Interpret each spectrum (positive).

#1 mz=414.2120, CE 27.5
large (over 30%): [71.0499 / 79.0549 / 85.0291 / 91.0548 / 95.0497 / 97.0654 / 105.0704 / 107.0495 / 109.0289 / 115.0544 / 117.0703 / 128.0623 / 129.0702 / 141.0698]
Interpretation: Likely formula C20H28O8 ([M+NH4]+, ion C20H32NO8+). Estimated probability 0.99.
Structure candidates for C20H28O8 [M+NH4]+, most likely first: 0.12 Lobetyolin, CC=CC#CC#CC(O)C(C=CCCCO)OC1OC(CO)C(O)C(O)C1O; 0.06 OCC=CC#CC#CC=CCCC(CCO)OC1OC(CO)C(O)C(O)C1O; 0.03 CC=CC#CC#CC(OC1OC(CO)C(O)C(O)C1O)C(O)C=CCCCO; 0.79 something else
Fragment ions: 141.0698 C11H9+; 129.0702 C10H9+; 128.0623 C10H8+•; 117.0703 C9H9+; 115.0544 C9H7+; 109.0289 C6H5O2+; 107.0495 C7H7O+; 105.0704 C8H9+; 97.0654 C6H9O+; 95.0497 C6H7O+; 91.0548 C7H7+; 85.0291 C4H5O2+; 79.0549 C6H7+; 71.0499 C4H7O+

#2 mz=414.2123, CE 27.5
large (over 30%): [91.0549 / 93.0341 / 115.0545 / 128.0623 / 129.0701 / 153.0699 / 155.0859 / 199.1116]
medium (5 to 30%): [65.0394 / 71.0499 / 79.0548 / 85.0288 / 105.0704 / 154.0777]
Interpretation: Likely formula C20H28O8 ([M+NH4]+, ion C20H32NO8+). Estimated probability 0.96.
Structure candidates for C20H28O8 [M+NH4]+, most likely first: 0.12 Lobetyolin, CC=CC#CC#CC(O)C(C=CCCCO)OC1OC(CO)C(O)C(O)C1O; 0.06 OCC=CC#CC#CC=CCCC(CCO)OC1OC(CO)C(O)C(O)C1O; 0.03 CC=CC#CC#CC(OC1OC(CO)C(O)C(O)C1O)C(O)C=CCCCO; 0.79 something else
Fragment ions: 199.1116 C14H15O+; 155.0859 C12H11+; 154.0777 C12H10+•; 153.0699 C12H9+; 129.0701 C10H9+; 128.0623 C10H8+•; 115.0545 C9H7+; 105.0704 C8H9+; 93.0341 C6H5O+; 91.0549 C7H7+; 85.0288 C4H5O2+; 79.0548 C6H7+; 71.0499 C4H7O+; 65.0394 C5H5+

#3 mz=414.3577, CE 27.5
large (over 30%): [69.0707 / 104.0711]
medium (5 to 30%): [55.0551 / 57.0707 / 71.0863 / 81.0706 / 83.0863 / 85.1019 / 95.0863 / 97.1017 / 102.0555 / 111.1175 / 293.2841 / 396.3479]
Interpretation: The ion is C24H48NO4+. Estimated probability 1.00.
Fragment ions: 396.3479 C24H46NO3+ loss of H2O; 293.2841 C20H37O+; 111.1175 C8H15+; 104.0711 C4H10NO2+; 102.0555 C4H8NO2+; 97.1017 C7H13+; 95.0863 C7H11+; 85.1019 C6H13+; 83.0863 C6H11+; 81.0706 C6H9+; 71.0863 C5H11+; 69.0707 C5H9+; 57.0707 C4H9+; 55.0551 C4H7+

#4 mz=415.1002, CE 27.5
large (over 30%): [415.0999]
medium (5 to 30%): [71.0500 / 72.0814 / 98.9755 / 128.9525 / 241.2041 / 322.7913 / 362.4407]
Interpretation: Not annotated.

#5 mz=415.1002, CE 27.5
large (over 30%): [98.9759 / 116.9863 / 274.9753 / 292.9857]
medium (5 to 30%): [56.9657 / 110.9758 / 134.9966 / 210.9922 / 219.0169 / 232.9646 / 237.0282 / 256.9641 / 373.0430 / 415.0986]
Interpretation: Unassigned.

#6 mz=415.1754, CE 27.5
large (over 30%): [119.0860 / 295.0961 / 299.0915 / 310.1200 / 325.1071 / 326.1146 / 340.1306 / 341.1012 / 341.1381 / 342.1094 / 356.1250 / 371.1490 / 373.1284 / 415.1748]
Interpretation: The ion is C23H27O7+. Estimated probability 1.00.
Fragment ions: 415.1748 C23H27O7+ (precursor); 373.1284 C20H21O7+ loss of C3H6; 371.1490 C21H23O6+ loss of C2H4O; 341.1381 C20H21O5+ loss of C3H6O2; 340.1306 C20H20O5+•; 326.1146 C19H18O5+•; 325.1071 C19H17O5+ loss of C4H10O2; 310.1200 C19H18O4+•; 299.0915 C17H15O5+; 119.0860 C9H11+

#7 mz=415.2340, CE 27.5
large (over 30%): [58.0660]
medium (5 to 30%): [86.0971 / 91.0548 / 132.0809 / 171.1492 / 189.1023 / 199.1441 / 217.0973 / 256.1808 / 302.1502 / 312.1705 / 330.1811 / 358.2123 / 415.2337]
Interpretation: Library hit: Tentoxin; C22H30N4O4; [M+H]+; CC(C)CC1NC(=O)C(C)N(C)C(=O)CNC(=O)C(=Cc2ccccc2)N(C)C1=O. Regioisomers cannot be ruled out by MS2.
Fragment ions: 415.2337 C22H31N4O4+ (precursor); 358.2123 C20H28N3O3+ loss of C2H3NO; 330.1811 C18H24N3O3+ loss of C4H7NO; 312.1705 C18H22N3O2+; 302.1502 C16H20N3O3+; 256.1808 C16H22N3+; 217.0973 C12H13N2O2+; 199.1441 C10H19N2O2+; 189.1023 C11H13N2O+; 171.1492 C9H19N2O+; 132.0809 C9H10N+; 91.0548 C7H7+; 86.0971 C5H12N+; 58.0660 C3H8N+

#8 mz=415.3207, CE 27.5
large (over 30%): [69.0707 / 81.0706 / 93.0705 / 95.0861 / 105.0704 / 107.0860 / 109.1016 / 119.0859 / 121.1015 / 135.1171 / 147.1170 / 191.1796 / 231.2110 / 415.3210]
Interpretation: The ion is C27H43O3+. Estimated probability 1.00.
Fragment ions: 415.3210 C27H43O3+ (precursor); 231.2110 C17H27+; 191.1796 C14H23+; 147.1170 C11H15+; 135.1171 C10H15+; 121.1015 C9H13+; 119.0859 C9H11+; 109.1016 C8H13+; 107.0860 C8H11+; 105.0704 C8H9+; 95.0861 C7H11+; 93.0705 C7H9+; 81.0706 C6H9+; 69.0707 C5H9+

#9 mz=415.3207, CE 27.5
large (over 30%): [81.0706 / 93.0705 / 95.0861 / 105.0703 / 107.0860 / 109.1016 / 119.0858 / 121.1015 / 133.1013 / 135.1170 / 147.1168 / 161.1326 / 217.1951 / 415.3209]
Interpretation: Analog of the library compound (C=C(C)C1CCC2(COC(C)=O)CCC3(C)C(CCC4C5(C)CCC(=O)C(C)(C)C5CCC43C)C12); mass difference -68.0626, -C5H8. So [M+H]+ of C27H42O3. Probably a prenyl unit removed; the site is not known. Treat the relationship as a lead only.
Fragment ions: 415.3209 C27H43O3+ (precursor); 161.1326 C12H17+; 147.1168 C11H15+; 135.1170 C10H15+; 133.1013 C10H13+; 121.1015 C9H13+; 119.0858 C9H11+; 109.1016 C8H13+; 107.0860 C8H11+; 105.0703 C8H9+; 95.0861 C7H11+; 93.0705 C7H9+; 81.0706 C6H9+

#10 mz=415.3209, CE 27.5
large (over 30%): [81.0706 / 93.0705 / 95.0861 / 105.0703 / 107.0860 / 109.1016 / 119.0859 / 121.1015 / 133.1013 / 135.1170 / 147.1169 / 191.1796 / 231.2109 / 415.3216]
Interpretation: The ion is C27H43O3+. Estimated probability 1.00.
Fragment ions: 415.3216 C27H43O3+ (precursor); 231.2109 C17H27+; 191.1796 C14H23+; 147.1169 C11H15+; 135.1170 C10H15+; 133.1013 C10H13+; 121.1015 C9H13+; 119.0859 C9H11+; 109.1016 C8H13+; 107.0860 C8H11+; 105.0703 C8H9+; 95.0861 C7H11+; 93.0705 C7H9+; 81.0706 C6H9+

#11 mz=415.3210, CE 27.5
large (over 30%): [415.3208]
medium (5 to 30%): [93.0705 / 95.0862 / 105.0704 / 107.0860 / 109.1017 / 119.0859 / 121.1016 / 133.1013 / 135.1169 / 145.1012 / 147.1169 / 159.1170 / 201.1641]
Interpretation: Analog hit: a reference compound | CC(C(O)C=CC(C)(C)O)C1CCC2(C)C3C(=O)C=C4C(CCC(O)C4(C)C)C3(C)CCC12C | [M+H]+ | delta -58.0419 | -C3H6O. Likely C27H42O3, observed as [M+H]+. Treat the relationship as a lead only.
Fragment ions: 415.3208 C27H43O3+ (precursor); 201.1641 C15H21+; 159.1170 C12H15+; 147.1169 C11H15+; 145.1012 C11H13+; 135.1169 C10H15+; 133.1013 C10H13+; 121.1016 C9H13+; 119.0859 C9H11+; 109.1017 C8H13+; 107.0860 C8H11+; 105.0704 C8H9+; 95.0862 C7H11+; 93.0705 C7H9+

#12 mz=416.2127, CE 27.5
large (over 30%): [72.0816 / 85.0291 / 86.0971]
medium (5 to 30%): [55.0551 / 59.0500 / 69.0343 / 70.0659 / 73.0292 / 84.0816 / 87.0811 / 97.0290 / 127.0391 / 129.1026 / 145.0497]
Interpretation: The ion is C16H34NO11+. Estimated probability 0.99.
Fragment ions: 145.0497 C6H9O4+; 127.0391 C6H7O3+; 97.0290 C5H5O2+; 87.0811 C5H11O+; 85.0291 C4H5O2+; 73.0292 C3H5O2+; 69.0343 C4H5O+; 59.0500 C3H7O+; 55.0551 C4H7+

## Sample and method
Species named by the depositors: Platycodon grandiflorus
MS platform: Q Exactive
Data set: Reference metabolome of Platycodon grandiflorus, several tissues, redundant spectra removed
